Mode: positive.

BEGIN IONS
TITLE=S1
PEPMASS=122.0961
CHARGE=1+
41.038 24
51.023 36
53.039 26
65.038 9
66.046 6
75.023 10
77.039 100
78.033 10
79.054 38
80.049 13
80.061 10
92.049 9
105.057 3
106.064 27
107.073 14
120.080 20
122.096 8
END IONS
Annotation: Likely formula C8H11N ([M+H]+, ion C8H12N+). Class: Pyridines and derivatives. (p = 0.99). Observed at 814 s.
Peak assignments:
41.038 C3H5+ loss of C5H7N
51.023 C4H3+ loss of C4H9N
53.039 C4H5+ loss of C4H7N
65.038 C5H5+ loss of C3H7N
77.039 C6H5+ loss of C2H7N
78.033 C5H4N+ loss of C3H8
79.054 C6H7+ loss of C2H5N
80.049 C5H6N+ loss of C3H6
92.049 C6H6N+ loss of C2H6
107.073 C7H9N+•
122.096 C8H12N+ (precursor)
Structure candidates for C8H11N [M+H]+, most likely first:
2,4,6-Trimethylpyridine, Cc1cc(C)nc(C)c1 28%
2,3,6-trimethylpyridine, Cc1ccc(C)c(C)n1 6%
2,3,5-Trimethylpyridine, Cc1cnc(C)c(C)c1 4%
other 62%

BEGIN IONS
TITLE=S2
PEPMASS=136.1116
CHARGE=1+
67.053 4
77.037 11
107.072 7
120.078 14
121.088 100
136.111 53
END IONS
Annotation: Ion formula C9H14N+; adduct and structure open. (p = 1.00). Observed at 815 s.
Peak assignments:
67.053 C5H7+ loss of C4H7N
121.088 C8H11N+•
136.111 C9H14N+ (precursor)

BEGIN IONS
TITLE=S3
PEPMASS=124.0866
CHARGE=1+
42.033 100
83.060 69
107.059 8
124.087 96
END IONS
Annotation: Ion formula C6H10N3+; adduct and structure open. (p = 1.00). Observed at 816 s.
Peak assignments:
42.033 C2H4N+ loss of C4H6N2
83.060 C4H7N2+ loss of C2H3N
124.087 C6H10N3+ (precursor)

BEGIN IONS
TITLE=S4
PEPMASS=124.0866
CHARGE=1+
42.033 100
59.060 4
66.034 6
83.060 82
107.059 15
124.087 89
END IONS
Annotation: Ion formula C6H10N3+; adduct and structure open. (p = 1.00). Observed at 817 s.
Peak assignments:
42.033 C2H4N+ loss of C4H6N2
59.060 C2H7N2+ loss of C4H3N
66.034 C4H4N+ loss of C2H6N2
83.060 C4H7N2+ loss of C2H3N
107.059 C6H7N2+ loss of NH3
124.087 C6H10N3+ (precursor)

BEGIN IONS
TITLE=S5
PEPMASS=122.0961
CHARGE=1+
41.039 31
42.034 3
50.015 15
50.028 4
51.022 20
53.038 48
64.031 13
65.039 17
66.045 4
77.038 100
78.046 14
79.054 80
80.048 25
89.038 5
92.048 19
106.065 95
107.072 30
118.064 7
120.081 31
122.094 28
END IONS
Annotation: Likely formula C8H11N ([M+H]+, ion C8H12N+). Class: Pyridines and derivatives. (p = 0.99). Observed at 817 s.
Peak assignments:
41.039 C3H5+ loss of C5H7N
50.015 C4H2+•
51.022 C4H3+ loss of C4H9N
53.038 C4H5+ loss of C4H7N
64.031 C5H4+•
65.039 C5H5+ loss of C3H7N
77.038 C6H5+ loss of C2H7N
78.046 C6H6+•
79.054 C6H7+ loss of C2H5N
80.048 C5H6N+ loss of C3H6
106.065 C7H8N+ loss of CH4
107.072 C7H9N+•
Structure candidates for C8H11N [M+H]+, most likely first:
2,4,6-Trimethylpyridine, Cc1cc(C)nc(C)c1 28%
2,3,6-trimethylpyridine, Cc1ccc(C)c(C)n1 6%
2,3,5-Trimethylpyridine, Cc1cnc(C)c(C)c1 4%
other 62%

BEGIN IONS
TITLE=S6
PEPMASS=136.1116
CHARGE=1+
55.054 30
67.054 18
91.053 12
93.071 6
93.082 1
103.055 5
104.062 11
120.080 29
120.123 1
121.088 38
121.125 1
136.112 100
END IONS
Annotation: Ion formula C9H14N+; adduct and structure open. (p = 1.00). Observed at 818 s.
Peak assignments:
55.054 C4H7+ loss of C5H7N
67.054 C5H7+ loss of C4H7N
91.053 C7H7+ loss of C2H7N
93.071 C7H9+ loss of C2H5N
104.062 C8H8+•
120.080 C8H10N+ loss of CH4
121.088 C8H11N+•
136.112 C9H14N+ (precursor)

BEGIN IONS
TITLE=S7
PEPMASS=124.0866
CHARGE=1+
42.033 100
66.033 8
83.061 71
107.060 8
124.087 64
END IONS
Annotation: Ion formula C6H10N3+; adduct and structure open. (p = 1.00). Observed at 818 s.
Peak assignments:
42.033 C2H4N+ loss of C4H6N2
66.033 C4H4N+ loss of C2H6N2
83.061 C4H7N2+ loss of C2H3N
107.060 C6H7N2+ loss of NH3
124.087 C6H10N3+ (precursor)

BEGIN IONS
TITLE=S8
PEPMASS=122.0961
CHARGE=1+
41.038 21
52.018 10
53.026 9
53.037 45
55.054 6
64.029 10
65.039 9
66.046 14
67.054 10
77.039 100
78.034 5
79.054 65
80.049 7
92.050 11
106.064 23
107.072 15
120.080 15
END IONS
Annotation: Likely formula C8H11N ([M+H]+, ion C8H12N+). Class: Pyridines and derivatives. (p = 0.98). Observed at 819 s.
Peak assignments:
41.038 C3H5+ loss of C5H7N
52.018 C3H2N+ loss of C5H10
55.054 C4H7+ loss of C4H5N
65.039 C5H5+ loss of C3H7N
67.054 C5H7+ loss of C3H5N
77.039 C6H5+ loss of C2H7N
78.034 C5H4N+ loss of C3H8
79.054 C6H7+ loss of C2H5N
80.049 C5H6N+ loss of C3H6
92.050 C6H6N+ loss of C2H6
106.064 C7H8N+ loss of CH4
107.072 C7H9N+•
Structure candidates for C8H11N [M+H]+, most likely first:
2,4,6-Trimethylpyridine, Cc1cc(C)nc(C)c1 28%
2,3,6-trimethylpyridine, Cc1ccc(C)c(C)n1 6%
2,3,5-Trimethylpyridine, Cc1cnc(C)c(C)c1 4%
other 62%

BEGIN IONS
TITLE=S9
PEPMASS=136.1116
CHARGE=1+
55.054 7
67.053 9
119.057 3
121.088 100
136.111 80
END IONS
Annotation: Ion formula C9H14N+; adduct and structure open. (p = 1.00). Observed at 820 s.
Peak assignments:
55.054 C4H7+ loss of C5H7N
121.088 C8H11N+•
136.111 C9H14N+ (precursor)

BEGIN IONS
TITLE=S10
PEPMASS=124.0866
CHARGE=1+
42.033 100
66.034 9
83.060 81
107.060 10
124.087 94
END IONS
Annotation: Ion formula C6H10N3+; adduct and structure open. (p = 1.00). Observed at 820 s.
Peak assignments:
42.033 C2H4N+ loss of C4H6N2
66.034 C4H4N+ loss of C2H6N2
83.060 C4H7N2+ loss of C2H3N
107.060 C6H7N2+ loss of NH3
124.087 C6H10N3+ (precursor)

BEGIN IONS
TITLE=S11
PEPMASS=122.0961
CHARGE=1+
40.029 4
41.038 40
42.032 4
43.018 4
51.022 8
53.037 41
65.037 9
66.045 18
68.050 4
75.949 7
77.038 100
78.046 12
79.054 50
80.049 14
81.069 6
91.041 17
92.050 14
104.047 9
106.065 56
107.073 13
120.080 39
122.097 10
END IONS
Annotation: Likely formula C8H11N ([M+H]+, ion C8H12N+). Class: Pyridines and derivatives. (p = 0.98). Observed at 821 s.
Peak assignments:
41.038 C3H5+ loss of C5H7N
77.038 C6H5+ loss of C2H7N
78.046 C6H6+•
79.054 C6H7+ loss of C2H5N
80.049 C5H6N+ loss of C3H6
81.069 C6H9+ loss of C2H3N
92.050 C6H6N+ loss of C2H6
106.065 C7H8N+ loss of CH4
107.073 C7H9N+•
122.097 C8H12N+ (precursor)
Structure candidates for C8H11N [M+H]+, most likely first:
2,4,6-Trimethylpyridine, Cc1cc(C)nc(C)c1 28%
2,3,6-trimethylpyridine, Cc1ccc(C)c(C)n1 6%
2,3,5-Trimethylpyridine, Cc1cnc(C)c(C)c1 4%
other 62%

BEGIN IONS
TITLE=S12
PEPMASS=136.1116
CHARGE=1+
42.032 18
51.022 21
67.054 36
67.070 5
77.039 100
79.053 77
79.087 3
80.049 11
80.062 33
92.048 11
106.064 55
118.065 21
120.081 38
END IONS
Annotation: Ion formula C9H14N+; adduct and structure open. (p = 1.00). Observed at 821 s.
Peak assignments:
51.022 C4H3+ loss of C5H11N
67.054 C5H7+ loss of C4H7N
77.039 C6H5+ loss of C3H9N
79.053 C6H7+ loss of C3H7N
80.049 C5H6N+ loss of C4H8
92.048 C6H6N+ loss of C3H8
106.064 C7H8N+ loss of C2H6
120.081 C8H10N+ loss of CH4

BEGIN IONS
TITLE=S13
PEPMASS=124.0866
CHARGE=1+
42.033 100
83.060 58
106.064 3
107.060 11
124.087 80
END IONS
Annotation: Ion formula C6H10N3+; adduct and structure open. (p = 1.00). Observed at 822 s.
Peak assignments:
42.033 C2H4N+ loss of C4H6N2
83.060 C4H7N2+ loss of C2H3N
107.060 C6H7N2+ loss of NH3
124.087 C6H10N3+ (precursor)

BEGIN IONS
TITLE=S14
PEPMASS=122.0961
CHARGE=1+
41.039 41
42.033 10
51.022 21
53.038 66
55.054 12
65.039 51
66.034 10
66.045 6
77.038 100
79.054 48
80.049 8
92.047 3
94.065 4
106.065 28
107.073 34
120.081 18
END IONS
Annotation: Ion formula C8H12N+; adduct and structure open. Class: Pyridines and derivatives. (p = 1.00). Observed at 822 s.
Peak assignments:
41.039 C3H5+ loss of C5H7N
51.022 C4H3+ loss of C4H9N
53.038 C4H5+ loss of C4H7N
55.054 C4H7+ loss of C4H5N
65.039 C5H5+ loss of C3H7N
66.034 C4H4N+ loss of C4H8
77.038 C6H5+ loss of C2H7N
79.054 C6H7+ loss of C2H5N
80.049 C5H6N+ loss of C3H6
94.065 C6H8N+ loss of C2H4
106.065 C7H8N+ loss of CH4
107.073 C7H9N+•

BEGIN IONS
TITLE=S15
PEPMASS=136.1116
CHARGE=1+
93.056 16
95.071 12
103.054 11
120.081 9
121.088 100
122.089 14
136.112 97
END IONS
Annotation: Ion formula C9H14N+; adduct and structure open. (p = 1.00). Observed at 822 s.
Peak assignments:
93.056 C6H7N+•
120.081 C8H10N+ loss of CH4
121.088 C8H11N+•
136.112 C9H14N+ (precursor)

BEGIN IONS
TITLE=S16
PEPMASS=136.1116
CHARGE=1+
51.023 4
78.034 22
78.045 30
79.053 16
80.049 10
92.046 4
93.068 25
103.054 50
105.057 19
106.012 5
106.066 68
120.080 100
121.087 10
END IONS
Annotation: Ion formula C9H14N+; adduct and structure open. (p = 0.95). Observed at 822 s.
Peak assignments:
51.023 C4H3+ loss of C5H11N
78.034 C5H4N+ loss of C4H10
79.053 C6H7+ loss of C3H7N
80.049 C5H6N+ loss of C4H8
106.066 C7H8N+ loss of C2H6
120.080 C8H10N+ loss of CH4

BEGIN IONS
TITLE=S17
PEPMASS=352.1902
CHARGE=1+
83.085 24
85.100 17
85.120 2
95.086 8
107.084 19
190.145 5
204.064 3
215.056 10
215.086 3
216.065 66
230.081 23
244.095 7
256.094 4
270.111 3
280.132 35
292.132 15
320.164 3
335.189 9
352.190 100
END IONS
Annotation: Ion formula probably C22H26NO3+. (p = 0.88). Observed at 823 s.
Peak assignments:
83.085 C6H11+
85.100 C6H13+
95.086 C7H11+
204.064 C11H10NO3+
215.056 C12H9NO3+•
216.065 C12H10NO3+
230.081 C13H12NO3+
280.132 C18H18NO2+ loss of C4H8O
292.132 C19H18NO2+ loss of C3H8O
320.164 C21H22NO2+ loss of CH4O
335.189 C22H25NO2+•
352.190 C22H26NO3+ (precursor)

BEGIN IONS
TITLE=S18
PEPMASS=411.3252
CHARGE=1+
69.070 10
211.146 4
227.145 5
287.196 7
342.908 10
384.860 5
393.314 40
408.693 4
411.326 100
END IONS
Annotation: Ion formula C28H43O2+; adduct and structure open. Class: Steroids and steroid derivatives. (p = 0.91). Observed at 823 s.
Peak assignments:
69.070 C5H9+
393.314 C28H41O+ loss of H2O
411.326 C28H43O2+ (precursor)
Structure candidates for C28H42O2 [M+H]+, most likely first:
3beta-hydroxyergosta-8,14,24(28)-trien-7-one, C=C(CCC(C)C1CC=C2C3=C(CCC21C)C1(C)CCC(O)CC1CC3=O)C(C)C 17%
Cc1c2c(cc3c1CCC1(C)C(C(C)CCC(C)C(C)C)CC(=O)C31O)CCCC2 5%
other 78%

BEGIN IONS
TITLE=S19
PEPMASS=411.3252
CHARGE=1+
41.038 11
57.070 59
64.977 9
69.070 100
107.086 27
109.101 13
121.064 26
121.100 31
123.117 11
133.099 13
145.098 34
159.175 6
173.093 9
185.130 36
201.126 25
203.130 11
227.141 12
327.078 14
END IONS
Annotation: Ion formula C28H43O2+; adduct and structure open. (p = 0.92). Observed at 823 s.
Peak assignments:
41.038 C3H5+
57.070 C4H9+
69.070 C5H9+
107.086 C8H11+
109.101 C8H13+
121.064 C8H9O+
123.117 C9H15+
201.126 C14H17O+

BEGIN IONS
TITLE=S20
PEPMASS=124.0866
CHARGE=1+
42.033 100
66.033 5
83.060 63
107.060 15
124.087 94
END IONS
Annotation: Ion formula C6H10N3+; adduct and structure open. (p = 1.00). Observed at 824 s.
Peak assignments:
42.033 C2H4N+ loss of C4H6N2
83.060 C4H7N2+ loss of C2H3N
107.060 C6H7N2+ loss of NH3
124.087 C6H10N3+ (precursor)

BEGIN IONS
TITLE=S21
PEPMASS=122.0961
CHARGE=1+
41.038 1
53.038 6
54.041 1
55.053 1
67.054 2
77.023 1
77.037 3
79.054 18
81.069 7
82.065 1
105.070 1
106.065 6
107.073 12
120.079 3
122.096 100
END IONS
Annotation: Ion formula C8H12N+; adduct and structure open. Class: Pyridines and derivatives. (p = 1.00). Observed at 824 s.
Peak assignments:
53.038 C4H5+ loss of C4H7N
67.054 C5H7+ loss of C3H5N
77.037 C6H5+ loss of C2H7N
79.054 C6H7+ loss of C2H5N
81.069 C6H9+ loss of C2H3N
82.065 C5H8N+ loss of C3H4
105.070 C8H9+ loss of NH3
106.065 C7H8N+ loss of CH4
107.073 C7H9N+•
122.096 C8H12N+ (precursor)

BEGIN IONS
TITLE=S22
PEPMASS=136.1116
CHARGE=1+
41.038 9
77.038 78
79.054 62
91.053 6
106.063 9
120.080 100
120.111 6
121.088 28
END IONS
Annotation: Ion formula C9H14N+; adduct and structure open. (p = 1.00). Observed at 825 s.
Peak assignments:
41.038 C3H5+ loss of C6H9N
77.038 C6H5+ loss of C3H9N
79.054 C6H7+ loss of C3H7N
91.053 C7H7+ loss of C2H7N
120.080 C8H10N+ loss of CH4
121.088 C8H11N+•

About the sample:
Sample origin: Aspergillus section Flavi
Mass spectrometer: Agilent Quadrupole Time-of-Flight LC/MS
Extract: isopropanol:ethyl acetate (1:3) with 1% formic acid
Medium: Czapek yeast agar (CYA)
Material: agar culture plugs
Time: 7 days
Study: Chemodiversity in Aspergillus section Flavi
